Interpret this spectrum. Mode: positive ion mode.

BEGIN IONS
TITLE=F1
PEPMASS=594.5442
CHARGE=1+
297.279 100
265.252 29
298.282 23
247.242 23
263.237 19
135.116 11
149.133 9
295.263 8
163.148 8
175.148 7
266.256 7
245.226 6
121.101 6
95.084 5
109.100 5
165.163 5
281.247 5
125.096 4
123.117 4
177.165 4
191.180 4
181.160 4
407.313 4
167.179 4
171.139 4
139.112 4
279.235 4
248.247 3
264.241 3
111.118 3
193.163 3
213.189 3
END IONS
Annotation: Fragments: 297.279 C19H37O2+, 265.252 C18H33O+, 263.237 C18H31O+, 247.242 C18H31+, 149.133 C11H17+, 135.116 C10H15+. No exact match. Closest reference: DG 36:3 ([M+NH4]+ 636.5562), shifted by -42.0106 (-C2H2O). Ion C37H72NO4+, neutral C37H68O4. The link is tentative. Elutes at 11.5 min.

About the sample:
Source: Homo sapiens
MS platform: maXis
Study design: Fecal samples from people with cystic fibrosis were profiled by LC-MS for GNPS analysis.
Clinical group: cystic fibrosis
Material: feces
Project: CF Fecal study
